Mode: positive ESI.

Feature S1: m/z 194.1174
- {52.0505, 6}
- {58.0657, 13} (C3H8N+)
- {110.0356, 7}
- {135.0442, 74} (C8H7O2+ (C3H9N lost))
- {137.0967, 9} (C9H13O+ (C2H3NO lost))
- {194.1174, 100} (C11H16NO2+ (precursor))
Result: Likely formula C11H15NO2 ([M+H]+, ion C11H16NO2+). Retention 9.2 min.
Chance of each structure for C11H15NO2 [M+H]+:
- 1,3-Benzodioxolylbutanamine, CCC(N)Cc1ccc2c(c1)OCO2 (0.08)
- CNC(C)Cc1cccc(C(=O)O)c1 (in silico) (0.03)
- other (0.89)

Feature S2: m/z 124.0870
- {75.8789, 1}
- {83.0606, 3} (C4H7N2+ (C2H3N lost))
- {85.9858, 1}
- {98.0762, 1}
- {107.0603, 2} (C6H7N2+ (NH3 lost))
- {124.0871, 100} (C6H10N3+ (precursor))
Result: Ion formula C6H10N3+; adduct and structure open. Retention 10.1 min.

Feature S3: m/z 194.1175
- {57.0703, 5} (C4H9+)
- {58.0656, 17} (C3H8N+)
- {84.9599, 7}
- {107.0492, 3} (C7H7O+ (C4H9NO lost))
- {135.0440, 58} (C8H7O2+ (C3H9N lost))
- {136.0478, 3}
- {194.1176, 100} (C11H16NO2+ (precursor))
Result: Ion formula C11H16NO2+; adduct and structure open. Retention 4.6 min.
Chance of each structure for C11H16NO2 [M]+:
- (4-carboxyphenyl)methyl-trimethylazanium, C[N+](C)(C)Cc1ccc(C(=O)O)cc1 (0.32)
- (3-carboxyphenyl)methyl-trimethylazanium, C[N+](C)(C)Cc1cccc(C(=O)O)c1 (0.05)
- other (0.63)

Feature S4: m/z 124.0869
- {59.0284, 1}
- {83.0607, 4} (C4H7N2+ (C2H3N lost))
- {107.0607, 2} (C6H7N2+ (NH3 lost))
- {124.0870, 100} (C6H10N3+ (precursor))
Result: Ion formula C6H10N3+; adduct and structure open. Retention 11.7 min.

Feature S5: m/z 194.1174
- {58.0656, 19} (C3H8N+)
- {84.9600, 7}
- {135.0440, 66} (C8H7O2+ (C3H9N lost))
- {194.1175, 100} (C11H16NO2+ (precursor))
Result: Ion formula C11H16NO2+; adduct and structure open. Retention 5.1 min.
Chance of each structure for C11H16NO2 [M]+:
- (4-carboxyphenyl)methyl-trimethylazanium, C[N+](C)(C)Cc1ccc(C(=O)O)cc1 (0.32)
- (3-carboxyphenyl)methyl-trimethylazanium, C[N+](C)(C)Cc1cccc(C(=O)O)c1 (0.05)
- other (0.63)

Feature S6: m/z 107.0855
- {56.9653, 8}
- {65.0390, 5} (C5H5+ (C3H6 lost))
- {79.0545, 34} (C6H7+ (C2H4 lost))
- {91.0543, 100} (C7H7+ (CH4 lost))
- {95.0493, 5}
- {97.0076, 15}
- {105.0700, 39}
- {107.0856, 82} (C8H11+ (precursor))
Result: Ion formula C8H11+; adduct and structure open. Retention 1.8 min.
Chance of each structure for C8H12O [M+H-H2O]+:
- 2,5-dimethylcyclohexa-2,4-dien-1-ol, CC1=CC=C(C)C(O)C1 (0.07)
- 1,5-dimethylcyclohexa-2,4-dien-1-ol, CC1=CC=CC(C)(O)C1 (0.06)
- 1,4-dimethylcyclohexa-2,4-dien-1-ol, CC1=CCC(C)(O)C=C1 (0.05)
- other (0.82)

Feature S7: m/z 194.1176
- {58.0657, 21} (C3H8N+)
- {81.0700, 7} (C6H9+)
- {83.0493, 5} (C5H7O+)
- {84.9600, 10}
- {93.0701, 3} (C7H9+)
- {95.0857, 4} (C7H11+ (C4H5NO2 lost))
- {107.0857, 3} (C8H11+ (C3H5NO2 lost))
- {135.0442, 64} (C8H7O2+ (C3H9N lost))
- {135.1167, 5} (C10H15+ (CHNO2 lost))
- {136.0478, 4}
- {149.1326, 3}
- {177.1280, 3}
- {189.0433, 3}
- {194.1178, 100} (C11H16NO2+ (precursor))
Result: Ion formula C11H16NO2+; adduct and structure open. Retention 4.1 min.
Chance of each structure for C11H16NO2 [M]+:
- (4-carboxyphenyl)methyl-trimethylazanium, C[N+](C)(C)Cc1ccc(C(=O)O)cc1 (0.30)
- other (0.70)

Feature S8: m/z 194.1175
- {58.0656, 17} (C3H8N+)
- {84.9599, 34}
- {102.9703, 9}
- {107.0489, 3} (C7H7O+ (C4H9NO lost))
- {120.9809, 5}
- {135.0440, 56} (C8H7O2+ (C3H9N lost))
- {136.0475, 3}
- {188.9253, 8}
- {194.1176, 100} (C11H16NO2+ (precursor))
Result: Ion formula C11H16NO2+; adduct and structure open. Retention 12.3 min.
Chance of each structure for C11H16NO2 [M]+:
- (4-carboxyphenyl)methyl-trimethylazanium, C[N+](C)(C)Cc1ccc(C(=O)O)cc1 (0.32)
- (3-carboxyphenyl)methyl-trimethylazanium, C[N+](C)(C)Cc1cccc(C(=O)O)c1 (0.05)
- other (0.63)

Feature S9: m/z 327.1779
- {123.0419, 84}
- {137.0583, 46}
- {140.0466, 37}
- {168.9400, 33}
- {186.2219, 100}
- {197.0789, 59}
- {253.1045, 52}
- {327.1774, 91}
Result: No confident match or formula. Retention 7.5 min.

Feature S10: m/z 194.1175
- {56.9653, 19}
- {58.0656, 18} (C3H8N+)
- {84.9598, 4}
- {107.0491, 6} (C7H7O+ (C4H9NO lost))
- {107.0856, 3} (C8H11+ (C3H5NO2 lost))
- {133.0646, 7} (C9H9O+ (C2H7NO lost))
- {135.0441, 59} (C8H7O2+ (C3H9N lost))
- {171.0324, 7}
- {177.0908, 4} (C11H13O2+ (NH3 lost))
- {189.0435, 49}
- {194.1176, 100} (C11H16NO2+ (precursor))
Result: Ion formula C11H16NO2+; adduct and structure open. Retention 3.6 min.
Chance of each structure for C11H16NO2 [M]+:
- (4-carboxyphenyl)methyl-trimethylazanium, C[N+](C)(C)Cc1ccc(C(=O)O)cc1 (0.49)
- other (0.51)

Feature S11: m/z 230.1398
- {124.0871, 11} (C6H10N3+)
- {147.9500, 4}
- {148.0867, 13} (C8H10N3+ (C4H6N2 lost))
- {189.1139, 5} (C10H13N4+ (C2H3N lost))
- {192.8259, 5}
- {195.8664, 4}
- {230.1402, 100} (C12H16N5+ (precursor))
Result: Ion formula C12H16N5+; adduct and structure open. Retention 8.7 min.

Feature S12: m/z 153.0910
- {55.0547, 5} (C4H7+ (C5H6O2 lost))
- {67.0546, 100} (C5H7+ (C4H6O2 lost))
- {79.0544, 9} (C6H7+ (C3H6O2 lost))
- {81.0701, 27} (C6H9+ (C3H4O2 lost))
- {107.0856, 48} (C8H11+ (CH2O2 lost))
- {109.1012, 87} (C8H13+ (CO2 lost))
- {110.1046, 4}
- {125.0960, 5} (C8H13O+ (CO lost))
- {135.0804, 6} (C9H11O+ (H2O lost))
- {153.0910, 10} (C9H13O2+ (precursor))
Result: Ion formula C9H13O2+; adduct and structure open. Retention 2.3 min.

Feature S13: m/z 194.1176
- {58.0657, 20} (C3H8N+)
- {84.9598, 4}
- {107.0492, 3} (C7H7O+ (C4H9NO lost))
- {135.0442, 62} (C8H7O2+ (C3H9N lost))
- {194.1178, 100} (C11H16NO2+ (precursor))
Result: Ion formula C11H16NO2+; adduct and structure open. Retention 6.2 min.
Chance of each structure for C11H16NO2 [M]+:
- (4-carboxyphenyl)methyl-trimethylazanium, C[N+](C)(C)Cc1ccc(C(=O)O)cc1 (0.32)
- (3-carboxyphenyl)methyl-trimethylazanium, C[N+](C)(C)Cc1cccc(C(=O)O)c1 (0.05)
- other (0.63)

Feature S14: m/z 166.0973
- {83.0606, 7} (C4H7N2+ (C4H5NO lost))
- {107.0605, 6} (C6H7N2+ (C2H5NO lost))
- {115.9641, 5}
- {124.0870, 100} (C6H10N3+ (C2H2O lost))
- {125.0709, 8} (C6H9N2O+ (C2H3N lost))
- {148.0869, 11} (C8H10N3+ (H2O lost))
- {149.0711, 7} (C8H9N2O+ (NH3 lost))
- {166.0975, 33} (C8H12N3O+ (precursor))
Result: Ion formula C8H12N3O+; adduct and structure open. Retention 11.8 min.

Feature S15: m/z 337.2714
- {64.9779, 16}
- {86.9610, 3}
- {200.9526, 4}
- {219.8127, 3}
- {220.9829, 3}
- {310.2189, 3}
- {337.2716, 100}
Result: Unknown. Retention 7.8 min.

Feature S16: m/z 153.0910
- {67.0547, 8} (C5H7+ (C4H6O2 lost))
- {79.0546, 9} (C6H7+ (C3H6O2 lost))
- {81.0699, 7} (C6H9+ (C3H4O2 lost))
- {91.0541, 5} (C7H7+ (C2H6O2 lost))
- {93.0701, 6} (C7H9+ (C2H4O2 lost))
- {97.0649, 15} (C6H9O+ (C3H4O lost))
- {105.0698, 7} (C8H9+ (CH4O2 lost))
- {107.0856, 100} (C8H11+ (CH2O2 lost))
- {108.0886, 4}
- {109.0649, 5} (C7H9O+ (C2H4O lost))
- {109.1013, 10} (C8H13+ (CO2 lost))
- {111.0804, 5} (C7H11O+ (C2H2O lost))
- {111.9685, 7}
- {125.0961, 9} (C8H13O+ (CO lost))
- {135.0805, 18} (C9H11O+ (H2O lost))
- {153.0909, 15} (C9H13O2+ (precursor))
Result: Ion formula C9H13O2+; adduct and structure open. Retention 1.8 min.

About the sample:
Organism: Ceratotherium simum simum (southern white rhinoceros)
Instrument: Q Exactive
Health: healthy
Extract: methanol-water (1:1)
Material: feces
Sex: male
Method: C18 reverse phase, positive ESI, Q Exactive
Study: SD Zoo - Rhino fecal samples 2019
Keywords: Rhino, fecal
